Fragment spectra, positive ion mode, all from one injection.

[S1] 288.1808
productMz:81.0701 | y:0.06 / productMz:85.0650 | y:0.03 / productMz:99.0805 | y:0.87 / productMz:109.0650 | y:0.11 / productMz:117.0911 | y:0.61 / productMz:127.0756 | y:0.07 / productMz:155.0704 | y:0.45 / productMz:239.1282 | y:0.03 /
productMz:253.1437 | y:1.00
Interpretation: Composition C14H26NO5+; not identified further. (p = 1.00). Elutes at 8.1 min.
Assigned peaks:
  m/z 81.0701 C6H9+
  m/z 99.0805 C6H11O+
  m/z 109.0650 C7H9O+
  m/z 117.0911 C6H13O2+
  m/z 127.0756 C7H11O2+
  m/z 155.0704 C8H11O3+
  m/z 253.1437 C14H21O4+ loss of H2O + NH3

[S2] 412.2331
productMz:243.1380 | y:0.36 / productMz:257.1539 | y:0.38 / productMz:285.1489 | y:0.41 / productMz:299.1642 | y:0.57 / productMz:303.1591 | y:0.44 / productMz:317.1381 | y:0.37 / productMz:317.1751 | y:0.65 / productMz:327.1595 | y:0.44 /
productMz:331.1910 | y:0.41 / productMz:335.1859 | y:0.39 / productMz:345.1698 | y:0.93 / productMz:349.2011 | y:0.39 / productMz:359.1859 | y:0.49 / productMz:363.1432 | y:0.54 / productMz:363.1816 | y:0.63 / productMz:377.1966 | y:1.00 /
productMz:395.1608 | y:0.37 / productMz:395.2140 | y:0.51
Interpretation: Likely formula C21H30O7 ([M+NH4]+, ion C21H34NO7+). (p = 0.97). Elutes at 8.1 min.
Assigned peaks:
  m/z 285.1489 C18H21O3+
  m/z 299.1642 C19H23O3+
  m/z 303.1591 C18H23O4+
  m/z 317.1381 C18H21O5+ loss of C3H13NO2
  m/z 317.1751 C19H25O4+ loss of C2H9NO3
  m/z 327.1595 C20H23O4+ loss of CH11NO3
  m/z 331.1910 C20H27O4+ loss of CH7NO3
  m/z 335.1859 C19H27O5+ loss of C2H7NO2
  m/z 345.1698 C20H25O5+ loss of CH9NO2
  m/z 349.2011 C20H29O5+ loss of CH5NO2
  m/z 359.1859 C21H27O5+ loss of 2 H2O + NH3
  m/z 363.1816 C20H27O6+ loss of CH7NO
  m/z 377.1966 C21H29O6+ loss of H2O + NH3

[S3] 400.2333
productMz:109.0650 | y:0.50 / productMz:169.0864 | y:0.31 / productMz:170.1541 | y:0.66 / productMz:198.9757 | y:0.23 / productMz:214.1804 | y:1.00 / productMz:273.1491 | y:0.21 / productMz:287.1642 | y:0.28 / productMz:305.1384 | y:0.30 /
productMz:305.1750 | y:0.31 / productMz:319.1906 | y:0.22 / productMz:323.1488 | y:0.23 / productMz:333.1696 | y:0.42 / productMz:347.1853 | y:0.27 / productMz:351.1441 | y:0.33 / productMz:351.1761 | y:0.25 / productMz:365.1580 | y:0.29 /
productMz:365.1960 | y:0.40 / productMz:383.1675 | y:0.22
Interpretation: Composition C20H34NO7+; not identified further. (p = 0.99). Elutes at 8.1 min.
Assigned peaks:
  m/z 109.0650 C7H9O+
  m/z 169.0864 C9H13O3+
  m/z 170.1541 C10H20NO+
  m/z 214.1804 C12H24NO2+
  m/z 273.1491 C17H21O3+
  m/z 287.1642 C18H23O3+
  m/z 305.1384 C17H21O5+ loss of C3H13NO2
  m/z 305.1750 C18H25O4+ loss of C2H9NO3
  m/z 319.1906 C19H27O4+ loss of CH7NO3
  m/z 323.1488 C17H23O6+ loss of C3H11NO
  m/z 333.1696 C19H25O5+ loss of CH9NO2
  m/z 347.1853 C20H27O5+ loss of 2 H2O + NH3
  m/z 365.1960 C20H29O6+ loss of H2O + NH3

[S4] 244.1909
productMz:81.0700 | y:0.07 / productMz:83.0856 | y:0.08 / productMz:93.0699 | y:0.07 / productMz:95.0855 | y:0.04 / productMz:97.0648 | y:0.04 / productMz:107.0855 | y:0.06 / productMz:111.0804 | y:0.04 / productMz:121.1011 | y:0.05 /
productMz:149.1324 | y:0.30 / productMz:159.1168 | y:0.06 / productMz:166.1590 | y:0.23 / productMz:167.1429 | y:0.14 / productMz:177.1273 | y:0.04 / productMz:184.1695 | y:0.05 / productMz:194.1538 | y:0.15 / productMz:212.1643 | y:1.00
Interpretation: Likely formula C13H25NO3 ([M+H]+, ion C13H26NO3+). Likely class: Fatty Acyls. (p = 1.00). Elutes at 8.1 min.
Assigned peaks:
  m/z 81.0700 C6H9+
  m/z 83.0856 C6H11+
  m/z 93.0699 C7H9+
  m/z 95.0855 C7H11+
  m/z 97.0648 C6H9O+
  m/z 107.0855 C8H11+
  m/z 121.1011 C9H13+
  m/z 149.1324 C11H17+ loss of C2H9NO3
  m/z 159.1168 C12H15+ loss of CH11NO3
  m/z 166.1590 C11H20N+ loss of C2H6O3
  m/z 167.1429 C11H19O+ loss of C2H7NO2
  m/z 177.1273 C12H17O+ loss of CH9NO2
  m/z 184.1695 C11H22NO+ loss of C2H4O2
  m/z 194.1538 C12H20NO+ loss of CH6O2
  m/z 212.1643 C12H22NO2+ loss of CH4O

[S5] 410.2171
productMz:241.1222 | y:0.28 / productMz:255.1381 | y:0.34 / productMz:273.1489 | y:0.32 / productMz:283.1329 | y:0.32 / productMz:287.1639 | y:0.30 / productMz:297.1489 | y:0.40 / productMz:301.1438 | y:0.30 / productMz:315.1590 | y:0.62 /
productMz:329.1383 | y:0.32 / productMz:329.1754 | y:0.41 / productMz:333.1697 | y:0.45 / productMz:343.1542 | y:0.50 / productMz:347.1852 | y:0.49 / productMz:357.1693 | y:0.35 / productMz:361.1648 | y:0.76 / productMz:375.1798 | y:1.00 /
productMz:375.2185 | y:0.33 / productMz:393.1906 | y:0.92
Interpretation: Likely formula C21H28O7 ([M+NH4]+, ion C21H32NO7+). (p = 0.96). Elutes at 8.1 min.
Assigned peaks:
  m/z 273.1489 C17H21O3+
  m/z 283.1329 C18H19O3+
  m/z 287.1639 C18H23O3+
  m/z 297.1489 C19H21O3+
  m/z 301.1438 C18H21O4+
  m/z 315.1590 C19H23O4+ loss of C2H9NO3
  m/z 329.1383 C19H21O5+ loss of C2H11NO2
  m/z 329.1754 C20H25O4+ loss of CH7NO3
  m/z 333.1697 C19H25O5+ loss of C2H7NO2
  m/z 343.1542 C20H23O5+ loss of CH9NO2
  m/z 347.1852 C20H27O5+ loss of CH5NO2
  m/z 357.1693 C21H25O5+ loss of 2 H2O + NH3
  m/z 361.1648 C20H25O6+ loss of CH7NO
  m/z 375.1798 C21H27O6+ loss of H2O + NH3
  m/z 393.1906 C21H29O7+ loss of NH3

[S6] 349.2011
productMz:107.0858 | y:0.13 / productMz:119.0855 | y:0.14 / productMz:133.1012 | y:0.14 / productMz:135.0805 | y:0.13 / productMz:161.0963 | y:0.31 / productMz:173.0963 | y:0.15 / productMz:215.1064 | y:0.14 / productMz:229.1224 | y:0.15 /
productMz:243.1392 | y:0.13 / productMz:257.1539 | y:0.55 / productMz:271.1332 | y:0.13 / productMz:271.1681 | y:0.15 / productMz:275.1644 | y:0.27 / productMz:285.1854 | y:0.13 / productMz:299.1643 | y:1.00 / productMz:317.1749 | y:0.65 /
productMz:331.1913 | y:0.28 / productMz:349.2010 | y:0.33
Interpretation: Composition C20H29O5+; not identified further. (p = 1.00). Elutes at 8.1 min.
Assigned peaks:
  m/z 107.0858 C8H11+
  m/z 119.0855 C9H11+
  m/z 133.1012 C10H13+
  m/z 135.0805 C9H11O+
  m/z 161.0963 C11H13O+
  m/z 173.0963 C12H13O+
  m/z 215.1064 C14H15O2+
  m/z 229.1224 C15H17O2+
  m/z 243.1392 C16H19O2+
  m/z 257.1539 C17H21O2+ loss of C3H8O3
  m/z 271.1332 C17H19O3+ loss of C3H10O2
  m/z 275.1644 C17H23O3+ loss of C3H6O2
  m/z 285.1854 C19H25O2+ loss of CH2O2 + H2O
  m/z 299.1643 C19H23O3+ loss of CH6O2
  m/z 317.1749 C19H25O4+ loss of CH4O
  m/z 331.1913 C20H27O4+ loss of H2O
  m/z 349.2010 C20H29O5+ precursor

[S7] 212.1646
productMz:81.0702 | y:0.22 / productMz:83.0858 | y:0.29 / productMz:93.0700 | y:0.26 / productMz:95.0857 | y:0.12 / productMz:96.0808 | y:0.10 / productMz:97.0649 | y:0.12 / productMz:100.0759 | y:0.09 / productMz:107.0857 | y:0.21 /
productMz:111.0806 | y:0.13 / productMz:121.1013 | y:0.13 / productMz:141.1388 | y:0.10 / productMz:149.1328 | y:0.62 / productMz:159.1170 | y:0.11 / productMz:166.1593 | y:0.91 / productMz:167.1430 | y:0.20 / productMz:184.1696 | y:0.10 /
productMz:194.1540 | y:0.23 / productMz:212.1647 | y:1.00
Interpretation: Composition C12H22NO2+; not identified further. (p = 1.00). Elutes at 8.2 min.
Assigned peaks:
  m/z 81.0702 C6H9+
  m/z 83.0858 C6H11+
  m/z 93.0700 C7H9+
  m/z 95.0857 C7H11+
  m/z 96.0808 C6H10N+
  m/z 97.0649 C6H9O+
  m/z 100.0759 C5H10NO+
  m/z 107.0857 C8H11+
  m/z 111.0806 C7H11O+
  m/z 121.1013 C9H13+ loss of C3H9NO2
  m/z 149.1328 C11H17+ loss of CH5NO2
  m/z 159.1170 C12H15+ loss of 2 H2O + NH3
  m/z 166.1593 C11H20N+ loss of CH2O2
  m/z 167.1430 C11H19O+ loss of CH3NO
  m/z 184.1696 C11H22NO+ loss of CO
  m/z 194.1540 C12H20NO+ loss of H2O
  m/z 212.1647 C12H22NO2+ precursor

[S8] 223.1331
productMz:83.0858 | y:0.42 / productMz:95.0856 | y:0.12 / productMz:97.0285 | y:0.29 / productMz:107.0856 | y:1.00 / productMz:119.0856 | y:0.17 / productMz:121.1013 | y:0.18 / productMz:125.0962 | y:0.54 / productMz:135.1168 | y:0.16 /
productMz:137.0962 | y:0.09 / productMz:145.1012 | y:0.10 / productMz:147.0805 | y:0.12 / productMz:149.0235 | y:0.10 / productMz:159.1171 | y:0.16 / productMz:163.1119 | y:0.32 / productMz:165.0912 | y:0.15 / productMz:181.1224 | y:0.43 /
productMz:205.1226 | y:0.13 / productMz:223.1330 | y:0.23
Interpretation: Composition C13H19O3+; not identified further. (p = 1.00). Elutes at 8.2 min.
Assigned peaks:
  m/z 83.0858 C6H11+
  m/z 95.0856 C7H11+
  m/z 97.0285 C5H5O2+
  m/z 107.0856 C8H11+
  m/z 119.0856 C9H11+
  m/z 121.1013 C9H13+
  m/z 125.0962 C8H13O+ loss of C5H6O2
  m/z 135.1168 C10H15+ loss of C3H4O3
  m/z 137.0962 C9H13O+ loss of C4H6O2
  m/z 145.1012 C11H13+ loss of C2H6O3
  m/z 147.0805 C10H11O+ loss of C3H8O2
  m/z 159.1171 C12H15+ loss of CH2O2 + H2O
  m/z 163.1119 C11H15O+ loss of C2H4O2
  m/z 165.0912 C10H13O2+ loss of C3H6O
  m/z 181.1224 C11H17O2+ loss of C2H2O
  m/z 205.1226 C13H17O2+ loss of H2O
  m/z 223.1330 C13H19O3+ precursor

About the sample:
Source given for the study: Ocean Environmental Samples
Acquired on: Q Exactive
Method: Q Exactive LC-MS
Dataset: 220420 PlumesBlooms EnvMetabOrbi
Keywords: Ocean
